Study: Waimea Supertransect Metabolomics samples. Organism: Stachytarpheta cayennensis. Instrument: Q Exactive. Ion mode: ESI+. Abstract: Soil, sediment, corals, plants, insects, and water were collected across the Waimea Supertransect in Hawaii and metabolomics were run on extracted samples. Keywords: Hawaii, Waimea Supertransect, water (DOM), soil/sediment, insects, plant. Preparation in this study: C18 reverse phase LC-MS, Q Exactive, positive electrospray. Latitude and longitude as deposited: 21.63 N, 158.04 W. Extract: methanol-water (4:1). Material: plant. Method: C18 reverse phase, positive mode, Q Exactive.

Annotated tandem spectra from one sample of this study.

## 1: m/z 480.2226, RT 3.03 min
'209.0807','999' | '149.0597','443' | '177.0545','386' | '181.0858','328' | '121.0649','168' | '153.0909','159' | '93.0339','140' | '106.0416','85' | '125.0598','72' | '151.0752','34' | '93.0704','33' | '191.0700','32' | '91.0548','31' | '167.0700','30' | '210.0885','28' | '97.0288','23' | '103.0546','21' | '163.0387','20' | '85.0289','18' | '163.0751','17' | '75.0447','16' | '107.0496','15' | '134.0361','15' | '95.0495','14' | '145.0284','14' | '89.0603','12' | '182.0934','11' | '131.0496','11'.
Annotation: Ion C24H34NO9+, likely [M+NH4]+ of C24H30O9; structure open. Estimated probability 0.97.

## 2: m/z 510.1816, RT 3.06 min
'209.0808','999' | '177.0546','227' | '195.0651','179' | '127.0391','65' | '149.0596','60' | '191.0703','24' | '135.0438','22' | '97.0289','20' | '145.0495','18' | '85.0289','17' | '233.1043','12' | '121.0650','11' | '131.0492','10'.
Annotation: Ion formula C20H32NO14+; adduct and structure open. Likely class: Prenol lipids. Estimated probability 1.00.

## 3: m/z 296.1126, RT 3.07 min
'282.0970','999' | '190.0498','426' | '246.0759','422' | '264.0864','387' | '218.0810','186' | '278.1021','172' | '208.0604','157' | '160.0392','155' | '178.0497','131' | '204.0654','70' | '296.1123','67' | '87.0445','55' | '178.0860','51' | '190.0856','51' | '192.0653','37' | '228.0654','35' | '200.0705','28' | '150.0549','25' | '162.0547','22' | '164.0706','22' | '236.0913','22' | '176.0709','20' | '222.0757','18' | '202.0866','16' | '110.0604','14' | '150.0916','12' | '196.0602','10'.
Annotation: Ion C14H18NO6+, likely [M+H]+ of C14H17NO6; structure open. Estimated probability 0.93.

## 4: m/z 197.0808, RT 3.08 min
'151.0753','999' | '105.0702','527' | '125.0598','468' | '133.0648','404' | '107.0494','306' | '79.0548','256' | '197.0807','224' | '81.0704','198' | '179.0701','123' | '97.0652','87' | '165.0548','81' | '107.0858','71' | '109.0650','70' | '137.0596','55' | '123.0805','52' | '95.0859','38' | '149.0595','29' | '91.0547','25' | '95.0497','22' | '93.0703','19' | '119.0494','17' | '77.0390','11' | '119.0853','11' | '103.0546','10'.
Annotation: Ion C10H13O4+, likely [M+H]+ of C10H12O4; structure open. Estimated probability 0.82.

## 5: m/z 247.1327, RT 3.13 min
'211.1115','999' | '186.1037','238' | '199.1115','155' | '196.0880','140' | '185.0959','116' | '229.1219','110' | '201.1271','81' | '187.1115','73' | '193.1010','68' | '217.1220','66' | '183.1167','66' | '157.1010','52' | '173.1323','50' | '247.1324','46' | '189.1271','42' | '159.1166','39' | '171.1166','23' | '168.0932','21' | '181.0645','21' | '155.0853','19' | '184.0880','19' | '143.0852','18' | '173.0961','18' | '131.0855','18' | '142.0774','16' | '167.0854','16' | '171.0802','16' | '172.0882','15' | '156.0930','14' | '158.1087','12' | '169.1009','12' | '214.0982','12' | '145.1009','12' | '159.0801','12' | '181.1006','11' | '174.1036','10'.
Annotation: Ion formula C15H19O3+; adduct and structure open. Estimated probability 1.00.

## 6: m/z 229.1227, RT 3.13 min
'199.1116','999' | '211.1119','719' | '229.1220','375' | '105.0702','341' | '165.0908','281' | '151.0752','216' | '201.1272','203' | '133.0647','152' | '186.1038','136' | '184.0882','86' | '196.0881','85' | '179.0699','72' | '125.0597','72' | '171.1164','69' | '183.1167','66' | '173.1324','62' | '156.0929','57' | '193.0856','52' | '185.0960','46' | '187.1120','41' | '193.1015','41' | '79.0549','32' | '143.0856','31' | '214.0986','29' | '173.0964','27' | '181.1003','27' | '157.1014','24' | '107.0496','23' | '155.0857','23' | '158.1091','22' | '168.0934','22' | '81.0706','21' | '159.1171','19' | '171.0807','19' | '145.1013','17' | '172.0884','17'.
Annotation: Ion formula C15H17O2+; adduct and structure open. Estimated probability 1.00.

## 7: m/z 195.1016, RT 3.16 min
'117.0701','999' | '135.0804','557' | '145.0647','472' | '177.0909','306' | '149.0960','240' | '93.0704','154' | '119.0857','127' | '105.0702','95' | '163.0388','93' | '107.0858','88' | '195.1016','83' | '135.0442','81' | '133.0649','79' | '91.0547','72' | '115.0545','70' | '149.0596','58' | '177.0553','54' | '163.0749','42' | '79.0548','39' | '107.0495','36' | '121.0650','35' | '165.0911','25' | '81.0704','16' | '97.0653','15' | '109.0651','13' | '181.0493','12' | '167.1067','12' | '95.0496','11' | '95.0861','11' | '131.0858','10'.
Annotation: Fragments: 135.0804 C9H11O+, 117.0701 C9H9+. Ion formula C11H15O3+; adduct and structure open. Estimated probability 1.00.

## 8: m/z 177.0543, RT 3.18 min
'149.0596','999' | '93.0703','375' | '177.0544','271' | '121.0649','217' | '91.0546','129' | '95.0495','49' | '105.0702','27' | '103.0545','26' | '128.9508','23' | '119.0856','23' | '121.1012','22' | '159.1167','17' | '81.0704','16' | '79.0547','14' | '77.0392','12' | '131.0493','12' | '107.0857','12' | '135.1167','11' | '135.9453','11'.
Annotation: Assigned ions: 149.0596 C9H9O2+, 121.0649 C8H9O+, 93.0703 C7H9+. Ion formula C10H9O3+; adduct and structure open. Likely class: Benzofurans. Estimated probability 1.00.

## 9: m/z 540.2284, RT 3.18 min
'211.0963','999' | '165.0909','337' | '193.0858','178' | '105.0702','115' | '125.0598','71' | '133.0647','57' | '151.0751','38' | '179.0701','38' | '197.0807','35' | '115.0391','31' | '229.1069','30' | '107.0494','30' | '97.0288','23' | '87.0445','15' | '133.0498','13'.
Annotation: Fragment formulas: 211.0963 C11H15O4+, 165.0909 C10H13O2+. Ion C22H38NO14+, likely [M+NH4]+ of C22H34O14; structure open. Estimated probability 1.00.

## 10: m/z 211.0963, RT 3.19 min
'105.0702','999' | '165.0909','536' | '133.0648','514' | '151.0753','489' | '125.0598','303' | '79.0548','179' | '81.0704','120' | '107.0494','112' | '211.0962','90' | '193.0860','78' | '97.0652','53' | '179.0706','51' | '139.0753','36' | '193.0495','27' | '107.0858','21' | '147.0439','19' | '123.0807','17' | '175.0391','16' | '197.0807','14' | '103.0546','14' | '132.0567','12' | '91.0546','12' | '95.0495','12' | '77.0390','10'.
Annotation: Main product ions: 165.0909 C10H13O2+, 151.0753 C9H11O2+, 133.0648 C9H9O+, 125.0598 C7H9O2+, 105.0702 C8H9+, 79.0548 C6H7+. Level 3: related to the [M+H]+ ion of 1-acetyl-2,4-dimethoxybenzene, COc1ccc(C(C)=O)c(OC)c1, with +CH2O (+30.0106 Da). So [M+H]+ of C11H14O4. The scaffold is a hypothesis. Co-elutes with 9, which gives this ion as a fragment: possibly formed in the source.

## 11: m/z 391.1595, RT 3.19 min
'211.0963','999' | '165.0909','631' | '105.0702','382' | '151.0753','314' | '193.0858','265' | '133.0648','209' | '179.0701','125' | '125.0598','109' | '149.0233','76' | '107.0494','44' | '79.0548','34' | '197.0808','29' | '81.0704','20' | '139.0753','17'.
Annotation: Ion C17H27O10+, likely [M+H]+ of C17H26O10; structure open. Estimated probability 0.98.
Structure candidates for C17H26O10 [M+H]+, most likely first: Mussaenoside, COC(=O)C1=COC(OC2OC(CO)C(O)C(O)C2O)C2C1CCC2(C)O 0.17 | COC(=O)C1COC(OC2OC(CO)C(O)C(O)C2O)C2C(CO)=CCC12 0.08 | COC(=O)C1COC(=O)C2C(C)CC(OC3OC(CO)C(O)C(O)C3O)C12 0.05 | COC(=O)C1=COC(OCC2OC(O)C(O)C(O)C2O)C2C1CCC2(C)O 0.05 | something else 0.65

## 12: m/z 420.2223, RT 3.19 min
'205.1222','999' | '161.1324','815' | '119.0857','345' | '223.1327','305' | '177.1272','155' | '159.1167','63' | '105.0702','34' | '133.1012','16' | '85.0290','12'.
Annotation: Fragments: 223.1327 C13H19O3+, 205.1222 C13H17O2+, 177.1272 C12H17O+, 161.1324 C12H17+, 159.1167 C12H15+, 119.0857 C9H11+. Ion C19H34NO9+, likely [M+NH4]+ of C19H30O9; structure open. Estimated probability 0.92.

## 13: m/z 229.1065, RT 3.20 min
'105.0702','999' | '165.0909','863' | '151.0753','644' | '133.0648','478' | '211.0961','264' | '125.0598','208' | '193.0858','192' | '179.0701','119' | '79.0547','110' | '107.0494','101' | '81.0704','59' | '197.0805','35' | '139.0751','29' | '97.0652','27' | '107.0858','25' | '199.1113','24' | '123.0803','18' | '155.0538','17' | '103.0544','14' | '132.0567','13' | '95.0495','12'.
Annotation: Ion C11H17O5+, likely [M+H]+ of C11H16O5; structure open. Estimated probability 0.98.
Structure candidates for C11H16O5 [M+H]+, most likely first: COC(=O)C1C(O)CCC2C(C)OC(=O)C21 0.08 | COC(=O)C1COC(=O)C2C(C)C(O)CC12 0.04 | something else 0.88

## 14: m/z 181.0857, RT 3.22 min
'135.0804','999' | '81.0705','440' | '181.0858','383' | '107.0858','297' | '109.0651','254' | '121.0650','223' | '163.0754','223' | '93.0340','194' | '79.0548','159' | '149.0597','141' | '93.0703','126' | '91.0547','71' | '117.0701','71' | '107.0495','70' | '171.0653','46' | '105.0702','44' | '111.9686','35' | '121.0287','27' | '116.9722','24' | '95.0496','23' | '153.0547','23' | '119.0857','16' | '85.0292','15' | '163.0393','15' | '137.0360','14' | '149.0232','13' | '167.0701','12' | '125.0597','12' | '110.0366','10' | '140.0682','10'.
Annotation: Ion formula C10H13O3+; adduct and structure open. Estimated probability 1.00.

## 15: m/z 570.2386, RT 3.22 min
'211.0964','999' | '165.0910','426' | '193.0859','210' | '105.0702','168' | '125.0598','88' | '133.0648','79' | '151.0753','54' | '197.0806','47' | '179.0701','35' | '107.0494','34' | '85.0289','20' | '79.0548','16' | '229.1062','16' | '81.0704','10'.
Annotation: Ion C23H40NO15+, likely [M+NH4]+ of C23H36O15; structure open. Estimated probability 0.99.

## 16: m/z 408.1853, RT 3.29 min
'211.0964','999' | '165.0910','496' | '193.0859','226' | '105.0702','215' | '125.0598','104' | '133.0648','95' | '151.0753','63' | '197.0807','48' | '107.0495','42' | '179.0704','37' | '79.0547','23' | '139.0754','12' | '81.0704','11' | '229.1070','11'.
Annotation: Fragment formulas: 211.0964 C11H15O4+, 193.0859 C11H13O3+, 165.0910 C10H13O2+, 105.0702 C8H9+. Ion C17H30NO10+, likely [M+NH4]+ of C17H26O10; structure open. Likely class: Prenol lipids. Estimated probability 1.00.
Structure candidates for C17H26O10 [M+NH4]+, most likely first: Mussaenoside, COC(=O)C1=COC(OC2OC(CO)C(O)C(O)C2O)C2C1CCC2(C)O 0.13 | COC(=O)C1COC(OC2OC(CO)C(O)C(O)C2O)C2C(CO)=CCC12 0.09 | something else 0.78

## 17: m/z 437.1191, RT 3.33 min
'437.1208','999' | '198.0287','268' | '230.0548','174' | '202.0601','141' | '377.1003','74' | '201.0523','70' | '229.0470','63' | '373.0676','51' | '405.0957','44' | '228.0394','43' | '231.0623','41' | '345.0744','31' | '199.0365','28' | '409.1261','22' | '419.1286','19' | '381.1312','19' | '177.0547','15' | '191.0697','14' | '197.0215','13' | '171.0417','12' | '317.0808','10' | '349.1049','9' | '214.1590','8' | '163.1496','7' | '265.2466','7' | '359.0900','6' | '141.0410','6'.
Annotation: Main product ions: 377.1003 C20H18NaO6+, 229.0470 C11H10NaO4+, 201.0523 C10H10NaO3+. Ion formula C22H22NaO8+; adduct and structure open. Estimated probability 0.95.

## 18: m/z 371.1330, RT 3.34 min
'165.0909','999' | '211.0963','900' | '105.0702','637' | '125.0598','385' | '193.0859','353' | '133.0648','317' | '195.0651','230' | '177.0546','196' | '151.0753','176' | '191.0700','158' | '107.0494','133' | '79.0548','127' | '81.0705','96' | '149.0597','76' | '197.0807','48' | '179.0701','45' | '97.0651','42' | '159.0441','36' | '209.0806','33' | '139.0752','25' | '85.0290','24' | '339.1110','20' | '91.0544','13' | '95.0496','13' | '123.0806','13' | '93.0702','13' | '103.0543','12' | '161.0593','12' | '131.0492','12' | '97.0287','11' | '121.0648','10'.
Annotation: Ion formula C17H23O9+; adduct and structure open. Estimated probability 1.00.
Structure candidates, most likely first: Verbenalin, COC(=O)C1=COC(OC2OC(CO)C(O)C(O)C2O)C2C(C)CC(=O)C12 as [M+H-H2O]+ 0.17 | COC(=O)C1=COC(OC2OC3COC(C3O)C2O)C2C(C)C(=O)CC12 as [M+H]+ 0.04 | something else 0.79
